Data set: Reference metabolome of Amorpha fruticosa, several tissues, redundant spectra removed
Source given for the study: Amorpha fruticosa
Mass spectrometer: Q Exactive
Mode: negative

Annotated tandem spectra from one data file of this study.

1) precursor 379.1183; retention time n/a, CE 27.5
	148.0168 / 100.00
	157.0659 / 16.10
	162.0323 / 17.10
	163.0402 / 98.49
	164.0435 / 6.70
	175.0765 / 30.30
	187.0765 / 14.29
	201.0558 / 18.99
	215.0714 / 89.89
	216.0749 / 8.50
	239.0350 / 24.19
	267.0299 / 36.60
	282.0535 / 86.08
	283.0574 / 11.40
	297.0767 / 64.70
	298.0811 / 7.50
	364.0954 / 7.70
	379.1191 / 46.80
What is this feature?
C22H19O6-; most likely C22H20O6 as [M-H]-. No structure assigned.
Assigned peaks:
  157.0659: C11H9O-
  162.0323: C9H6O3-•
  163.0402: C9H7O3-
  175.0765: C11H11O2-
  187.0765: C12H11O2-
  201.0558: C12H9O3-
  215.0714: C13H11O3-
  282.0535: C16H10O5-•
  297.0767: C17H13O5- (C5H6O lost)
  379.1191: C22H19O6- precursor

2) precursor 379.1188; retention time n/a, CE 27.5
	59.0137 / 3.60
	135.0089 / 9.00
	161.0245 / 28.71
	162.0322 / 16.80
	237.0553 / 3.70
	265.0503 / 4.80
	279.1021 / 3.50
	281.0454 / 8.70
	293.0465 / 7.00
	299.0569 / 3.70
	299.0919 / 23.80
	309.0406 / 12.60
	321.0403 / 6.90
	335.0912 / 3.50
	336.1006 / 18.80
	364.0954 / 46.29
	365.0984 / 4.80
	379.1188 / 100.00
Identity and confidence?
C22H19O6-; most likely C22H20O6 as [M-H]-. No structure assigned.
Assigned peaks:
  59.0137: C2H3O2-
  161.0245: C9H5O3-
  162.0322: C9H6O3-•
  237.0553: C15H9O3-
  265.0503: C16H9O4-
  279.1021: C18H15O3-
  281.0454: C16H9O5- (C6H10O lost)
  293.0465: C17H9O5- (C5H10O lost)
  299.0569: C16H11O6- (C6H8 lost)
  309.0406: C17H9O6- (C5H10 lost)
  336.1006: C20H16O5-•
  364.0954: C21H16O6-•
  379.1188: C22H19O6- precursor

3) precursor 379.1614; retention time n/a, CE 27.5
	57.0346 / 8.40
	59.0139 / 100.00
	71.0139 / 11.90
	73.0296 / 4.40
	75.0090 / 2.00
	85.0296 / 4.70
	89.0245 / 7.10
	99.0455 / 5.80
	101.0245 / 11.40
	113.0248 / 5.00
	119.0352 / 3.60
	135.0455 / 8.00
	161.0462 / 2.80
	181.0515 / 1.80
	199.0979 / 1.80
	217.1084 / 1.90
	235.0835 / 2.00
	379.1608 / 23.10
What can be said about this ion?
Precursor ion composition C16H27O10-; no structure assigned.
Assigned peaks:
  57.0346: C3H5O-
  59.0139: C2H3O2-
  71.0139: C3H3O2-
  73.0296: C3H5O2-
  85.0296: C4H5O2-
  89.0245: C3H5O3-
  99.0455: C5H7O2-
  101.0245: C4H5O3-
  113.0248: C5H5O3-
  135.0455: C8H7O2-
  379.1608: C16H27O10- precursor

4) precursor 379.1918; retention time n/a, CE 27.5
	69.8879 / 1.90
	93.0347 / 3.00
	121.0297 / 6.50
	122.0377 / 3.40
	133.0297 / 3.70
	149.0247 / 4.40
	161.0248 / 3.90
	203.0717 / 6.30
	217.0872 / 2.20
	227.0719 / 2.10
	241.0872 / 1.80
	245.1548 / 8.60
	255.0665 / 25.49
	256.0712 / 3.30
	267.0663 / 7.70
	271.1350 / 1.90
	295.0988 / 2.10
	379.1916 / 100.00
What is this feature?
C24H27O4-; most likely C24H28O4 as [M-H]-. No structure assigned.
Assigned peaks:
  93.0347: C6H5O-
  121.0297: C7H5O2-
  122.0377: C7H6O2-•
  133.0297: C8H5O2-
  149.0247: C8H5O3-
  161.0248: C9H5O3-
  203.0717: C12H11O3-
  217.0872: C13H13O3-
  227.0719: C14H11O3-
  241.0872: C15H13O3-
  245.1548: C16H21O2-
  255.0665: C15H11O4-
  267.0663: C16H11O4-
  271.1350: C17H19O3-
  295.0988: C18H15O4- (C6H12 lost)
  379.1916: C24H27O4- precursor

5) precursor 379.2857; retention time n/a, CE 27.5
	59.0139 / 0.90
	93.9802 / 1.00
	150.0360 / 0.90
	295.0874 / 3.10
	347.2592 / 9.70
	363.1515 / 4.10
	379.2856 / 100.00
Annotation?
C23H39O4-; most likely C23H40O4 as [M-H]-. No structure assigned.
Assigned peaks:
  59.0139: C2H3O2-
  347.2592: C22H35O3- (CH4O lost)
  379.2856: C23H39O4- precursor
Candidates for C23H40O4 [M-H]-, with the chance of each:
  CCCCCCCCCCCCCCCCC1(O)C=CC(=O)C1C(=O)OC (0.16)
  CCCCCC1(O)C(C)=C(C)C(=O)C1CCCCCCCCCC(=O)OC (0.03)
  none of these (0.81)

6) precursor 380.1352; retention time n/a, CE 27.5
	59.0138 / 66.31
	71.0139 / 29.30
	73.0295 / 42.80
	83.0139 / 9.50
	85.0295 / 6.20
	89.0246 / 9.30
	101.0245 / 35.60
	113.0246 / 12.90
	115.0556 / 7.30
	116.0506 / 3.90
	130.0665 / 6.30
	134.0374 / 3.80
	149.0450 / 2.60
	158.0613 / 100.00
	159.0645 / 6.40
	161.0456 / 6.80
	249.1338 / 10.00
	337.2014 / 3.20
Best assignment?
Ion formula probably C18H22NO8-.
Assigned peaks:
  59.0138: C2H3O2-
  71.0139: C3H3O2-
  73.0295: C3H5O2-
  83.0139: C4H3O2-
  85.0295: C4H5O2-
  89.0246: C3H5O3-
  101.0245: C4H5O3-
  113.0246: C5H5O3-
  115.0556: C9H7-
  130.0665: C9H8N-
  158.0613: C10H8NO-
  161.0456: C6H9O5-

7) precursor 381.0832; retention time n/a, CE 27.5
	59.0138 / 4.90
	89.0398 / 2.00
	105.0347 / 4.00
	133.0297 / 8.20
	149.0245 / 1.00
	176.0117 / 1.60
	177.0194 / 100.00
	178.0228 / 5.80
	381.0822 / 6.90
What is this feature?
C17H17O10-; most likely C17H18O10 as [M-H]-. No structure assigned. Class: Coumarins and derivatives.
Assigned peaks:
  59.0138: C2H3O2-
  105.0347: C7H5O-
  133.0297: C8H5O2-
  177.0194: C9H5O4-
  381.0822: C17H17O10- precursor
Candidates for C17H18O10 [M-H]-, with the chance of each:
  CC(=O)OCC1OC(Oc2cc3oc(=O)ccc3cc2O)C(O)C(O)C1O (in silico) (0.09)
  CC(=O)OCC1OC(Oc2c(O)ccc3ccc(=O)oc23)C(O)C(O)C1O (0.04)
  none of these (0.87)

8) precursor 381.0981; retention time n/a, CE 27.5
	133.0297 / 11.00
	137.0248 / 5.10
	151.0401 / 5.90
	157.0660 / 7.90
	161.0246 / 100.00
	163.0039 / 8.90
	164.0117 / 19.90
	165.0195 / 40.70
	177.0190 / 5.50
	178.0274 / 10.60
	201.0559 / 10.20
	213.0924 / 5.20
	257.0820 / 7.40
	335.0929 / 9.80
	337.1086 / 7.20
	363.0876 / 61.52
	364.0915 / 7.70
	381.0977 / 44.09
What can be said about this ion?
Composition C21H17O7-; not identified further.
Assigned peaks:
  133.0297: C8H5O2-
  137.0248: C7H5O3-
  151.0401: C8H7O3-
  157.0660: C11H9O-
  161.0246: C9H5O3-
  165.0195: C8H5O4-
  177.0190: C9H5O4-
  178.0274: C9H6O4-•
  201.0559: C12H9O3-
  213.0924: C14H13O2-
  257.0820: C15H13O4-
  335.0929: C20H15O5- (CH2O2 lost)
  337.1086: C20H17O5- (CO2 lost)
  363.0876: C21H15O6- (H2O lost)
  381.0977: C21H17O7- precursor

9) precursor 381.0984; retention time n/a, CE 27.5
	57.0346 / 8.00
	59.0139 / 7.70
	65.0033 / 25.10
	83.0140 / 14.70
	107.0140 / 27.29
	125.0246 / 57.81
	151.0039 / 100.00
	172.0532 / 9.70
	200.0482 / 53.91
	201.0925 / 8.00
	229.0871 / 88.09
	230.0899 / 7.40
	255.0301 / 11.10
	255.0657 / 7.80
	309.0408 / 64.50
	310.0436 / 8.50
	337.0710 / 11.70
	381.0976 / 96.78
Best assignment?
Composition C21H17O7-; not identified further.
Assigned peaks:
  57.0346: C3H5O-
  59.0139: C2H3O2-
  65.0033: C4HO-
  83.0140: C4H3O2-
  125.0246: C6H5O3-
  200.0482: C12H8O3-•
  201.0925: C13H13O2-
  229.0871: C14H13O3-
  255.0657: C15H11O4-
  309.0408: C17H9O6- (C4H8O lost)
  381.0976: C21H17O7- precursor

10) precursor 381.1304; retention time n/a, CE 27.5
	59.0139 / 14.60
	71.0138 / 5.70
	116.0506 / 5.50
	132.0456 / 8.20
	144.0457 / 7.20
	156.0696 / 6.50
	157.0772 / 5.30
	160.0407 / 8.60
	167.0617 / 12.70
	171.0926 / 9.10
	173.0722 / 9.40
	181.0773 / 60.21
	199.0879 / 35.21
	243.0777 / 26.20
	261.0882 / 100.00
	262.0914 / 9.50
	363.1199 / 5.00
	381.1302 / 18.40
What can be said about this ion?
Composition C17H21N2O8-; not identified further.
Assigned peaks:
  59.0139: C2H3O2-
  71.0138: C3H3O2-
  116.0506: C8H6N-
  132.0456: C8H6NO-
  144.0457: C9H6NO-
  157.0772: C10H9N2-
  160.0407: C9H6NO2-
  167.0617: C11H7N2-
  171.0926: C11H11N2-
  173.0722: C10H9N2O-
  181.0773: C12H9N2-
  199.0879: C12H11N2O-
  243.0777: C13H11N2O3-
  261.0882: C13H13N2O4-
  363.1199: C17H19N2O7- (H2O lost)
  381.1302: C17H21N2O8- precursor

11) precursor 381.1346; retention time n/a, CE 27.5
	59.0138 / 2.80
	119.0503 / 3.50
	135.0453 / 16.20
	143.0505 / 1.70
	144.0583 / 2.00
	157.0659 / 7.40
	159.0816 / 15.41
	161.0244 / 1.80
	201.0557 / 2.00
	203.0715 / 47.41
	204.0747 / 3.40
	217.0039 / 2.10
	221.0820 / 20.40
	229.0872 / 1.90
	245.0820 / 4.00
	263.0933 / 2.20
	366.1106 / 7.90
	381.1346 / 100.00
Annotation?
Composition C22H21O6-; not identified further.
Assigned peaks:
  59.0138: C2H3O2-
  119.0503: C8H7O-
  135.0453: C8H7O2-
  157.0659: C11H9O-
  159.0816: C11H11O-
  201.0557: C12H9O3-
  203.0715: C12H11O3-
  221.0820: C12H13O4-
  229.0872: C14H13O3-
  245.0820: C14H13O4-
  263.0933: C14H15O5-
  366.1106: C21H18O6-•
  381.1346: C22H21O6- precursor

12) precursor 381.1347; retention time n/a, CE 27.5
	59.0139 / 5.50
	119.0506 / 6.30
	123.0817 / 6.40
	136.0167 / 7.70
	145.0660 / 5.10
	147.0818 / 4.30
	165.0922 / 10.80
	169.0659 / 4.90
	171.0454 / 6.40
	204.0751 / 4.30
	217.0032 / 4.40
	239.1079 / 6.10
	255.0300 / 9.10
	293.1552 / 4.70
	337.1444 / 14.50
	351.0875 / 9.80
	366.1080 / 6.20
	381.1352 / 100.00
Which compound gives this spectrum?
Ion formula probably C22H21O6-.
Assigned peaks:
  59.0139: C2H3O2-
  119.0506: C8H7O-
  123.0817: C8H11O-
  136.0167: C7H4O3-•
  145.0660: C10H9O-
  147.0818: C10H11O-
  165.0922: C10H13O2-
  169.0659: C12H9O-
  171.0454: C11H7O2-
  239.1079: C16H15O2-
  293.1552: C20H21O2- (C2O4 lost)
  337.1444: C21H21O4- (CO2 lost)
  351.0875: C20H15O6- (C2H6 lost)
  381.1352: C22H21O6- precursor

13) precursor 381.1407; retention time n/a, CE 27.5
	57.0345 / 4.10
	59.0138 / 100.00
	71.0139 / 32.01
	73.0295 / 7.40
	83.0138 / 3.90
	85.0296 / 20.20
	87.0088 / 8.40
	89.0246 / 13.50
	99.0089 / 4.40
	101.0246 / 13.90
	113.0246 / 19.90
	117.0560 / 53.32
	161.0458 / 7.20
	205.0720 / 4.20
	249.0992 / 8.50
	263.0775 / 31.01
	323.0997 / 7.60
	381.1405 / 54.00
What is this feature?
Ion formula probably C15H25O11-.
Assigned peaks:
  57.0345: C3H5O-
  59.0138: C2H3O2-
  71.0139: C3H3O2-
  73.0295: C3H5O2-
  85.0296: C4H5O2-
  87.0088: C3H3O3-
  89.0246: C3H5O3-
  99.0089: C4H3O3-
  101.0246: C4H5O3-
  113.0246: C5H5O3-
  117.0560: C5H9O3-
  161.0458: C6H9O5-
  205.0720: C8H13O6-
  249.0992: C10H17O7-
  263.0775: C10H15O8-
  323.0997: C12H19O10- (C3H6O lost)
  381.1405: C15H25O11- precursor

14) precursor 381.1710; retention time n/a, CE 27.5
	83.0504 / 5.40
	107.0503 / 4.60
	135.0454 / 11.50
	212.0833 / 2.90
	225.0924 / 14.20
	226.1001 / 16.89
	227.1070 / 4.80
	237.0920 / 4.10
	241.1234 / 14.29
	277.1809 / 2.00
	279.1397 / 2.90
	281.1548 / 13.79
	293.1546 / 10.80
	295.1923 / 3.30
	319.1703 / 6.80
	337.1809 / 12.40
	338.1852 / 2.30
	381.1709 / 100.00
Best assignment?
C23H25O5-; most likely C23H26O5 as [M-H]-. No structure assigned.
Assigned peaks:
  83.0504: C5H7O-
  107.0503: C7H7O-
  135.0454: C8H7O2-
  225.0924: C15H13O2-
  226.1001: C15H14O2-•
  237.0920: C16H13O2-
  241.1234: C16H17O2-
  279.1397: C19H19O2-
  281.1548: C19H21O2-
  293.1546: C20H21O2- (C3H4O3 lost)
  319.1703: C22H23O2- (CH2O3 lost)
  337.1809: C22H25O3- (CO2 lost)
  381.1709: C23H25O5- precursor

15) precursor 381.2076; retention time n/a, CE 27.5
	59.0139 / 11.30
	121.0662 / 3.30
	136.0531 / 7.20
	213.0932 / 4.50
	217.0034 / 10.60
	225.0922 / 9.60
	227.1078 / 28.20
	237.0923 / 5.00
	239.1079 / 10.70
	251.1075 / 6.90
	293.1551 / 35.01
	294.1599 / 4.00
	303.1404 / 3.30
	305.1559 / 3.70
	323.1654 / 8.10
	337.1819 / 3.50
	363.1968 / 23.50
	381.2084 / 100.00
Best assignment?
C24H29O4-; most likely C24H30O4 as [M-H]-. No structure assigned.
Assigned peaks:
  59.0139: C2H3O2-
  121.0662: C8H9O-
  136.0531: C8H8O2-•
  213.0932: C14H13O2-
  225.0922: C15H13O2-
  227.1078: C15H15O2-
  237.0923: C16H13O2-
  239.1079: C16H15O2-
  251.1075: C17H15O2-
  293.1551: C20H21O2- (C4H8O2 lost)
  303.1404: C21H19O2- (C3H10O2 lost)
  305.1559: C21H21O2- (C3H8O2 lost)
  323.1654: C21H23O3- (C3H6O lost)
  337.1819: C22H25O3- (C2H4O lost)
  363.1968: C24H27O3- (H2O lost)
  381.2084: C24H29O4- precursor

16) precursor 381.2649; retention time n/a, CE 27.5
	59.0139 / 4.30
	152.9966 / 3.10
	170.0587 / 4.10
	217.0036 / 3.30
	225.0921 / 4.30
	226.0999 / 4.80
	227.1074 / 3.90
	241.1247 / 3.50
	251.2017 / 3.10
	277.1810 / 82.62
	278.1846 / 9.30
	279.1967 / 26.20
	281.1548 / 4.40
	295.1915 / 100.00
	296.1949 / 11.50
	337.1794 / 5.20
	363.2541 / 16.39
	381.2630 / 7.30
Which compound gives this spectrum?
C22H37O5-; most likely C22H38O5 as [M-H]-. No structure assigned. Class: Fatty Acyls.
Assigned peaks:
  59.0139: C2H3O2-
  277.1810: C17H25O3-
  279.1967: C17H27O3-
  295.1915: C17H27O4- (C5H10O lost)
  363.2541: C22H35O4- (H2O lost)
  381.2630: C22H37O5- precursor

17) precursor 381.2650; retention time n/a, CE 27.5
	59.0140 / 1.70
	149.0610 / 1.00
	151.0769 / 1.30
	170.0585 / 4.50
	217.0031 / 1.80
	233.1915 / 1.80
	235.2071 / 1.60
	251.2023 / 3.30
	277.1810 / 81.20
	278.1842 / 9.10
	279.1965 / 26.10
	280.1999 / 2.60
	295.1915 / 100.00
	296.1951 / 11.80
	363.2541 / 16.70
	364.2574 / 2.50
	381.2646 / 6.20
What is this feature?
C22H37O5-; most likely C22H38O5 as [M-H]-. No structure assigned. Class: Fatty Acyls.
Assigned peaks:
  277.1810: C17H25O3-
  279.1965: C17H27O3-
  295.1915: C17H27O4- (C5H10O lost)
  363.2541: C22H35O4- (H2O lost)
  381.2646: C22H37O5- precursor

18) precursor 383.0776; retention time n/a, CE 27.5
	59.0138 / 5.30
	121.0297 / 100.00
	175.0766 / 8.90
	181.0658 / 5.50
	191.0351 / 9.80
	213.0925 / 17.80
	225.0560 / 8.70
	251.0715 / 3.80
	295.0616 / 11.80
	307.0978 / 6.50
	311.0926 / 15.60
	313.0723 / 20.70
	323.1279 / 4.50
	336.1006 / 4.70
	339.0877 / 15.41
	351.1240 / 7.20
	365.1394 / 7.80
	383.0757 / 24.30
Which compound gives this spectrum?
C20H15O8-; most likely C20H16O8 as [M-H]-. No structure assigned.
Assigned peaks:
  59.0138: C2H3O2-
  121.0297: C7H5O2-
  181.0658: C13H9O-
  191.0351: C10H7O4-
  225.0560: C14H9O3-
  295.0616: C17H11O5- (C3H4O3 lost)
  311.0926: C18H15O5- (C2O3 lost)
  313.0723: C17H13O6- (C3H2O2 lost)
  339.0877: C19H15O6- (CO2 lost)
  383.0757: C20H15O8- precursor
Candidates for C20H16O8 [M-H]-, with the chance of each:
  O=C1OCCOC(=O)c2ccc(cc2)C(=O)OCCOC(=O)c2ccc1cc2 (0.34)
  O=C1OCCOC(=O)c2ccccc2C(=O)OCCOC(=O)c2ccccc21 (0.15)
  O=C1OCCOC(=O)c2cccc(c2)C(=O)OCCOC(=O)c2cccc1c2 (0.09)
  none of these (0.42)

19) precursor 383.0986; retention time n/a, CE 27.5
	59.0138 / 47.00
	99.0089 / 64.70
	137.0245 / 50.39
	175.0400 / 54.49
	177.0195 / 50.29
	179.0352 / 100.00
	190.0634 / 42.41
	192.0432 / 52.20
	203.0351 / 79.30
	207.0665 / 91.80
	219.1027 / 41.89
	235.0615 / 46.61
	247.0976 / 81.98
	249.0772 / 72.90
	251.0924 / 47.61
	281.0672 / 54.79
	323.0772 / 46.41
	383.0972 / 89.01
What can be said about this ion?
Ion formula probably C17H19O10-.
Assigned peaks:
  59.0138: C2H3O2-
  99.0089: C4H3O3-
  137.0245: C7H5O3-
  175.0400: C10H7O3-
  177.0195: C9H5O4-
  179.0352: C9H7O4-
  190.0634: C11H10O3-•
  192.0432: C10H8O4-•
  203.0351: C11H7O4-
  207.0665: C11H11O4-
  219.1027: C13H15O3-
  235.0615: C12H11O5-
  247.0976: C14H15O4-
  249.0772: C13H13O5-
  251.0924: C13H15O5-
  281.0672: C13H13O7-
  323.0772: C15H15O8- (C2H4O2 lost)
  383.0972: C17H19O10- precursor

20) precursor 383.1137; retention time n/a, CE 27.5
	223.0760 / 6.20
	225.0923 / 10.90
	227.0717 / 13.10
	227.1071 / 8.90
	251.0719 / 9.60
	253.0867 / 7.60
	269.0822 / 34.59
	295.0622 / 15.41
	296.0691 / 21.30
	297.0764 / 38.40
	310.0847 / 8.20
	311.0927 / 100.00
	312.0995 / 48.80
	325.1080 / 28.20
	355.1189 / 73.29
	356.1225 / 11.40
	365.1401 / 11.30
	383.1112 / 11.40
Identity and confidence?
Composition C21H19O7-; not identified further.
Assigned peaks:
  223.0760: C15H11O2-
  225.0923: C15H13O2-
  227.0717: C14H11O3-
  227.1071: C15H15O2-
  251.0719: C16H11O3-
  253.0867: C16H13O3-
  269.0822: C16H13O4-
  295.0622: C17H11O5- (C4H8O2 lost)
  296.0691: C17H12O5-•
  297.0764: C17H13O5- (C4H6O2 lost)
  311.0927: C18H15O5- (C3H4O2 lost)
  325.1080: C19H17O5- (C2H2O2 lost)
  355.1189: C20H19O6- (CO lost)
  383.1112: C21H19O7- precursor
